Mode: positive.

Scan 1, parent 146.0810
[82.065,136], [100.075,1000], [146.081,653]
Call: Ion C6H12NO3+, likely [M+H]+ of C6H11NO3; structure open. Likely class: Carboxylic acids and derivatives. Estimated probability 0.99. tR 14 s.
Fragment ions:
82.065: C5H8N+ (CH2O2 + H2O lost)
100.075: C5H10NO+ (CH2O2 lost)
146.081: C6H12NO3+ precursor
Chance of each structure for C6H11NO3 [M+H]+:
CN1CC(O)CC1C(=O)O (0.30)
O=C(O)C1CCC(O)CN1 (0.09)
something else (0.61)

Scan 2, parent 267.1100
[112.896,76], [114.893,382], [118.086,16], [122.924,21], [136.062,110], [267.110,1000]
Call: Unassigned. tR 18 s.

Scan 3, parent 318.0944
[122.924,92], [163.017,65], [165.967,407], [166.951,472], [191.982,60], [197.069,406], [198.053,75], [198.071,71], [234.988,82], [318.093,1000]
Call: Unknown. tR 18 s.

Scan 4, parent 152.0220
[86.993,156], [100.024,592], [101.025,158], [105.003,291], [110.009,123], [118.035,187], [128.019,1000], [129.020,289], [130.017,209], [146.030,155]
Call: Unassigned. tR 18 s.

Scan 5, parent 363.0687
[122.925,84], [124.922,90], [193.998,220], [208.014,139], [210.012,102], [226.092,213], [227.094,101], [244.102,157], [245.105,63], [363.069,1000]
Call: Unassigned. tR 19 s.

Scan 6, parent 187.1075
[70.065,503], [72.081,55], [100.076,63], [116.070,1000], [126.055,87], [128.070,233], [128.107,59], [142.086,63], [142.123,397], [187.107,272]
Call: Ion C8H15N2O3+, likely [M+H]+ of C8H14N2O3; structure open. Likely class: Carboxylic acids and derivatives. Estimated probability 0.94. tR 21 s.
Fragment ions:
70.065: C4H8N+
72.081: C4H10N+
100.076: C5H10NO+ (C3H5NO2 lost)
116.070: C5H10NO2+ (C3H5NO lost)
126.055: C6H8NO2+ (C2H7NO lost)
128.070: C6H10NO2+ (C2H5NO lost)
128.107: C7H14NO+ (CHNO2 lost)
142.086: C7H12NO2+ (CH3NO lost)
187.107: C8H15N2O3+ precursor
Chance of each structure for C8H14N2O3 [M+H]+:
Alanyl-proline, CC(N)C(=O)N1CCCC1C(=O)O (0.47)
1-[2-(methylamino)acetyl]pyrrolidine-2-carboxylic acid, CNCC(=O)N1CCCC1C(=O)O (0.04)
something else (0.49)

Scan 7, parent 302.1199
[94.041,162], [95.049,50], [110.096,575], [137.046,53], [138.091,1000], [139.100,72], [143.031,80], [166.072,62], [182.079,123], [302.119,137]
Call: Ion C11H21NNaO7+, likely [M+Na]+ of C11H21NO7; structure open. Likely class: Carboxylic acids and derivatives. This ion alone may not settle the call. Estimated probability 0.92. tR 21 s.
Fragment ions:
94.041: C6H6O+•
95.049: C6H7O+
110.096: C7H12N+
138.091: C8H12NO+
143.031: C4H8NaO4+
182.079: C7H13NNaO3+
302.119: C11H21NNaO7+ precursor

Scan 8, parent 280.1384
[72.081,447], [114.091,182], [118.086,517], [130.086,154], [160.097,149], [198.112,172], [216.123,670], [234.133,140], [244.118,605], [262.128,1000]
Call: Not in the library, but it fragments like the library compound (CC(C)(C)C(N)C(=O)OCC(=O)C(O)C(O)C(O)CO) offset by -14.0157 = -CH2. 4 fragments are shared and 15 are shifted. Ion C11H22NO7+, neutral C11H21NO7. Treat the relationship as a lead only. tR 21 s.
Fragment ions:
72.081: C4H10N+
114.091: C6H12NO+
118.086: C5H12NO2+
130.086: C6H12NO2+
198.112: C10H16NO3+ (CH6O4 lost)
216.123: C10H18NO4+ (CH2O2 + H2O lost)
234.133: C10H20NO5+ (CH2O2 lost)
244.118: C11H18NO5+ (2 H2O lost)
262.128: C11H20NO6+ (H2O lost)

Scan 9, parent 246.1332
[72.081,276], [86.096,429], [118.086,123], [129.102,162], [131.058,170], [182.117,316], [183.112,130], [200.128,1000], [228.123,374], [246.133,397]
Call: Ion formula C11H20NO5+; adduct and structure open. Likely class: Carboxylic acids and derivatives. Estimated probability 0.95. tR 22 s.
Fragment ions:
72.081: C4H10N+
86.096: C5H12N+
118.086: C5H12NO2+
182.117: C10H16NO2+ (CH2O2 + H2O lost)
200.128: C10H18NO3+ (CH2O2 lost)
228.123: C11H18NO4+ (H2O lost)
246.133: C11H20NO5+ precursor

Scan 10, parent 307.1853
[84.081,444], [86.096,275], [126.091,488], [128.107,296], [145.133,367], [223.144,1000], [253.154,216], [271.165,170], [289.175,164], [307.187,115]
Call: Ion C13H27N2O6+, likely [M+H]+ of C13H26N2O6; structure open. Estimated probability 0.81. tR 22 s.
Fragment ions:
84.081: C5H10N+
86.096: C5H12N+
126.091: C7H12NO+
128.107: C7H14NO+
145.133: C7H17N2O+
223.144: C12H19N2O2+ (CH8O4 lost)
253.154: C13H21N2O3+ (3 H2O lost)
271.165: C13H23N2O4+ (2 H2O lost)
289.175: C13H25N2O5+ (H2O lost)
307.187: C13H27N2O6+ precursor
Chance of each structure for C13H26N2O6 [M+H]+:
CC(=O)NCCCCCNCC(=O)C(O)C(O)C(O)CO (in silico) (0.18)
CC(=O)NCCCCCNC(C=O)C(O)C(O)C(O)CO (in silico) (0.03)
something else (0.79)

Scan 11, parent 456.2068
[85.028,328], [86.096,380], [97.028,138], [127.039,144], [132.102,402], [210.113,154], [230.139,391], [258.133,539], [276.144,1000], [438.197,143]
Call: Ion formula C18H34NO12+; adduct and structure open. Estimated probability 1.00. tR 24 s.
Fragment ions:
85.028: C4H5O2+
86.096: C5H12N+
97.028: C5H5O2+
127.039: C6H7O3+
132.102: C6H14NO2+
210.113: C11H16NO3+
230.139: C11H20NO4+
258.133: C12H20NO5+
276.144: C12H22NO6+
438.197: C18H32NO11+ (H2O lost)

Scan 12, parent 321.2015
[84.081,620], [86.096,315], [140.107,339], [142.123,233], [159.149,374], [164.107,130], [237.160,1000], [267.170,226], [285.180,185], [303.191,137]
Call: Ion C14H29N2O6+, likely [M+H]+ of C14H28N2O6; structure open. Estimated probability 0.94. tR 25 s.
Fragment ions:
84.081: C5H10N+
86.096: C5H12N+
140.107: C8H14NO+
142.123: C8H16NO+
159.149: C8H19N2O+
164.107: C10H14NO+
237.160: C13H21N2O2+ (CH8O4 lost)
267.170: C14H23N2O3+ (3 H2O lost)
285.180: C14H25N2O4+ (2 H2O lost)
303.191: C14H27N2O5+ (H2O lost)
Chance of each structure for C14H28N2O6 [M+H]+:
CCC(=O)NCCCCCNCC(=O)C(O)C(O)C(O)CO (in silico) (0.20)
something else (0.80)

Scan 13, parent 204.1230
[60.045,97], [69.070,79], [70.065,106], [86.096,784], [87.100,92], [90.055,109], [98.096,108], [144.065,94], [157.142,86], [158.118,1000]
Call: Ion formula C9H18NO4+; adduct and structure open. Likely class: Carboxylic acids and derivatives. Estimated probability 1.00. tR 26 s.
Fragment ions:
60.045: C2H6NO+
69.070: C5H9+
70.065: C4H8N+
86.096: C5H12N+
90.055: C3H8NO2+
98.096: C6H12N+
144.065: C6H10NO3+ (C3H8O lost)
158.118: C8H16NO2+ (CH2O2 lost)

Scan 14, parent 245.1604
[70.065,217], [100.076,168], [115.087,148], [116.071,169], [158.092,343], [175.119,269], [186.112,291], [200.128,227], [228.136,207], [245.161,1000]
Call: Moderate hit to C4:0 N-Acyl Arginine, CCCC(=O)NC(CCCN=C(N)N)C(=O)O; C10H20N4O3 as [M+H]+. The formula is firmer than the structure. tR 26 s.
Fragment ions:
70.065: C4H8N+
100.076: C5H10NO+
115.087: C5H11N2O+
116.071: C5H10NO2+
158.092: C6H12N3O2+ (C4H9NO lost)
175.119: C6H15N4O2+ (C4H6O lost)
186.112: C9H16NO3+ (CH5N3 lost)
245.161: C10H21N4O3+ precursor

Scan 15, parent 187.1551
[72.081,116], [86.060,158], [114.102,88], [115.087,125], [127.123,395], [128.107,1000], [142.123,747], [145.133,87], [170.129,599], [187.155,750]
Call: Ion C8H19N4O+, likely [M+H]+ of C8H18N4O; structure open. Likely class: Carboxylic acids and derivatives. Estimated probability 0.95. tR 26 s.
Fragment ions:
72.081: C4H10N+
86.060: C4H8NO+
114.102: C5H12N3+ (C3H7NO lost)
115.087: C5H11N2O+ (C3H8N2 lost)
127.123: C7H15N2+ (CH4N2O lost)
128.107: C7H14NO+ (CH5N3 lost)
145.133: C7H17N2O+ (CH2N2 lost)
170.129: C8H16N3O+ (NH3 lost)
187.155: C8H19N4O+ precursor
Chance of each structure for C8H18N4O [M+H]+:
C3:0 Agmatine, CCC(=O)NCCCCNC(=N)N (0.36)
CC(=O)CNCCCCNC(=N)N (0.12)
CCC(=O)NC(=N)NCCCCN (in silico) (0.04)
something else (0.48)

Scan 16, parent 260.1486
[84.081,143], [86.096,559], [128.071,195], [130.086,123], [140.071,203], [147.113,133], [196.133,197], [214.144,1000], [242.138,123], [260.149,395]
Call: Ion formula C12H22NO5+; adduct and structure open. Likely class: Carboxylic acids and derivatives. Estimated probability 0.98. tR 27 s.
Fragment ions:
84.081: C5H10N+
86.096: C5H12N+
128.071: C6H10NO2+
130.086: C6H12NO2+
140.071: C7H10NO2+
196.133: C11H18NO2+ (CH2O2 + H2O lost)
214.144: C11H20NO3+ (CH2O2 lost)
242.138: C12H20NO4+ (H2O lost)
260.149: C12H22NO5+ precursor

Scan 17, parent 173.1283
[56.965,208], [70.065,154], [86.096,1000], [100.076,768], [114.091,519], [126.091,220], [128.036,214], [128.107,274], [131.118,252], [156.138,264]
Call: Ion C8H17N2O2+, likely [M+H]+ of C8H16N2O2; structure open. Estimated probability 0.92. tR 31 s.
Fragment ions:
70.065: C4H8N+
86.096: C5H12N+ (C3H5NO2 lost)
100.076: C5H10NO+ (C3H7NO lost)
114.091: C6H12NO+ (C2H5NO lost)
126.091: C7H12NO+ (CH5NO lost)
128.107: C7H14NO+ (CH3NO lost)
131.118: C6H15N2O+ (C2H2O lost)
Chance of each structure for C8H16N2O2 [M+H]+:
N-(3-acetamidopropyl)propanamide, CCC(=O)NCCCNC(C)=O (0.32)
something else (0.68)

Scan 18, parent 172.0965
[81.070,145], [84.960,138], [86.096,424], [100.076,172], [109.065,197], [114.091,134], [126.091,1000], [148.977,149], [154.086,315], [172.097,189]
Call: Ion C8H14NO3+, likely [M+H]+ of C8H13NO3; structure open. Estimated probability 0.91. tR 33 s.
Fragment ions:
81.070: C6H9+ (C2H5NO3 lost)
86.096: C5H12N+ (C3H2O3 lost)
100.076: C5H10NO+ (C3H4O2 lost)
109.065: C7H9O+ (CH5NO2 lost)
114.091: C6H12NO+ (C2H2O2 lost)
126.091: C7H12NO+ (CH2O2 lost)
154.086: C8H12NO2+ (H2O lost)
172.097: C8H14NO3+ precursor
Chance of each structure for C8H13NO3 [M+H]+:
2-hexenoylglycine, CCCC=CC(=O)C(N)C(=O)O (0.07)
8-oxoazocane-2-carboxylic acid, O=C1CCCCCC(C(=O)O)N1 (0.04)
something else (0.89)

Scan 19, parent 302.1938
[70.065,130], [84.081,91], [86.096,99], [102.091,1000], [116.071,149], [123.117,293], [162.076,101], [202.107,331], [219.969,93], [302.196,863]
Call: Ion C15H28NO5+, likely [M+H]+ of C15H27NO5; structure open. Estimated probability 0.94. tR 35 s.
Fragment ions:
70.065: C4H8N+
84.081: C5H10N+
86.096: C5H12N+
102.091: C5H12NO+
116.071: C5H10NO2+
123.117: C9H15+
162.076: C6H12NO4+
202.107: C9H16NO4+
302.196: C15H28NO5+ precursor
Chance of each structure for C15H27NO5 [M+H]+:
CC1(C)CC(O)CC(C)(C)N1CCOC(=O)CCC(=O)O (0.30)
CC1(C)CC(OC(=O)CCC(=O)O)CC(C)(C)N1CCO (0.30)
something else (0.40)

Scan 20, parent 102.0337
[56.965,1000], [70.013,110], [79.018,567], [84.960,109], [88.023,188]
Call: Unassigned. tR 36 s.

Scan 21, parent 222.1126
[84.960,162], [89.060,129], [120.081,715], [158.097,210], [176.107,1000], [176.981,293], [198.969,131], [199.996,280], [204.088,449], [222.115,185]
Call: Ion C12H16NO3+, likely [M+H]+ of C12H15NO3; structure open. Estimated probability 0.97. tR 38 s.
Fragment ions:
120.081: C8H10N+
158.097: C11H12N+ (CH2O2 + H2O lost)
176.107: C11H14NO+ (CH2O2 lost)

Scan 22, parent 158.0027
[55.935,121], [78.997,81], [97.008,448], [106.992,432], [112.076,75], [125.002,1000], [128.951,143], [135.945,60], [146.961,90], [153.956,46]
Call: No annotation. tR 41 s.

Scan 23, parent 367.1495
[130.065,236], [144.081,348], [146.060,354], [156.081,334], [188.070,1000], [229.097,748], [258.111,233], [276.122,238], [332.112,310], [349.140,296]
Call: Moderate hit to 1-beta-D-Glucopyranosyl-L-tryptophan, NC(Cc1cn(C2OC(CO)C(O)C(O)C2O)c2ccccc12)C(=O)O; C17H22N2O7 as [M+H]+. The formula is firmer than the structure. tR 51 s.
Fragment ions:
130.065: C9H8N+
144.081: C10H10N+
146.060: C9H8NO+
156.081: C11H10N+
188.070: C11H10NO2+
229.097: C13H13N2O2+
258.111: C15H16NO3+
276.122: C15H18NO4+ (C2H5NO3 lost)
332.112: C17H18NO6+ (H2O + NH3 lost)

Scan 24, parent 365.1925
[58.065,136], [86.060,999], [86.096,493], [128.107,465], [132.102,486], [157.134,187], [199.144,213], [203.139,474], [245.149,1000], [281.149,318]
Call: Ion C15H29N2O8+, likely [M+H]+ of C15H28N2O8; structure open. Likely class: Carboxylic acids and derivatives. Estimated probability 0.94. tR 58 s.
Fragment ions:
58.065: C3H8N+
86.060: C4H8NO+
86.096: C5H12N+
128.107: C7H14NO+
132.102: C6H14NO2+
157.134: C8H17N2O+
199.144: C10H19N2O2+
203.139: C9H19N2O3+
245.149: C11H21N2O4+
281.149: C14H21N2O4+ (CH8O4 lost)

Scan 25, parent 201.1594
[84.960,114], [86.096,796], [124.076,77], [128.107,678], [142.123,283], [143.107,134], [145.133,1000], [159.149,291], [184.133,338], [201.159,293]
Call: Ion formula C10H21N2O2+; adduct and structure open. Likely class: Carboxylic acids and derivatives. Estimated probability 1.00. tR 64 s.
Fragment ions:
86.096: C5H12N+
124.076: C7H10NO+ (C3H11NO lost)
128.107: C7H14NO+ (C3H7NO lost)
142.123: C8H16NO+ (C2H5NO lost)
143.107: C8H15O2+ (C2H6N2 lost)
145.133: C7H17N2O+ (C3H4O lost)
159.149: C8H19N2O+ (C2H2O lost)
184.133: C10H18NO2+ (NH3 lost)
201.159: C10H21N2O2+ precursor

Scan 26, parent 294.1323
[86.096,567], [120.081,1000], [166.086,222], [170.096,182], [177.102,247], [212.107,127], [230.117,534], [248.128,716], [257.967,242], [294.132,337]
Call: Ion C15H20NO5+, likely [M+H]+ of C15H19NO5; structure open. Estimated probability 0.94. tR 66 s.
Fragment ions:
86.096: C5H12N+
120.081: C8H10N+
166.086: C9H12NO2+
170.096: C12H12N+
212.107: C14H14NO+ (CH6O4 lost)
230.117: C14H16NO2+ (CH2O2 + H2O lost)
248.128: C14H18NO3+ (CH2O2 lost)
294.132: C15H20NO5+ precursor
Chance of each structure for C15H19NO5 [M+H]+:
6-[(1-carboxy-2-phenylethyl)amino]-6-oxohexanoic acid, O=C(O)CCCCC(=O)NC(Cc1ccccc1)C(=O)O (in silico) (0.09)
CC(=O)C(CCC(=O)O)NC(Cc1ccccc1)C(=O)O (in silico) (0.04)
something else (0.87)

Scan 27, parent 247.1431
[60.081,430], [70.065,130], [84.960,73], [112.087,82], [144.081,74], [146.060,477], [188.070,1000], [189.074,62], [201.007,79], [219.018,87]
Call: [M+H]+ of C14H18N2O2. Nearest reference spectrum Hypaphorine, c1ccc2[nH]cc(CC(C(=O)[O-])[N+](C)(C)C)c2c1; the fit is partial, so an isomer is as likely. tR 72 s.
Fragment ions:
60.081: C3H10N+
144.081: C10H10N+
146.060: C9H8NO+
188.070: C11H10NO2+ (C3H9N lost)

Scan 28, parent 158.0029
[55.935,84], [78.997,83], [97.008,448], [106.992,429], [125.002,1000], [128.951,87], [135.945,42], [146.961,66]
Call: No confident match or formula. tR 101 s.

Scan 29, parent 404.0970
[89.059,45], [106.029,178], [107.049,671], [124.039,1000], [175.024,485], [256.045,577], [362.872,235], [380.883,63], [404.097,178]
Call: Level 4: C19H18NO9+. tR 103 s.
Fragment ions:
89.059: C4H9O2+
107.049: C7H7O+
175.024: C6H7O6+
256.045: C10H10NO7+
404.097: C19H18NO9+ precursor

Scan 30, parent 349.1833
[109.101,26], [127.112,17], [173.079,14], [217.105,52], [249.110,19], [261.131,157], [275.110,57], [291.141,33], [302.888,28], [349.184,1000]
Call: Ion C14H30NaO8+, likely [M+Na]+ of C14H30O8; structure open. Estimated probability 0.97. tR 110 s.
Fragment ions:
109.101: C8H13+
127.112: C8H15O+
173.079: C6H14NaO4+
217.105: C8H18NaO5+
261.131: C10H22NaO6+ (C4H8O2 lost)
275.110: C10H20NaO7+ (C4H10O lost)
291.141: C11H24NaO7+ (C3H6O lost)
349.184: C14H30NaO8+ precursor
Chance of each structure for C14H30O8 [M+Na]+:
heptaethylene glycol, OCCOCCOCCOCCOCCOCCOCCO (0.30)
COCCOCOCCOCCOCCOCOCCOC (0.21)
COCC(O)COCCOCCOCCOCC(O)COC (in silico) (0.03)
something else (0.46)

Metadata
Organism: Homo sapiens
Mass spectrometer: Q Exactive
Study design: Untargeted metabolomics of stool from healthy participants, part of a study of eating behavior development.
Extract: ethanol-water (9:1)
Clinical group: healthy
Method: C18 RP-UHPLC, Q Exactive, positive mode
Material: stool
Study: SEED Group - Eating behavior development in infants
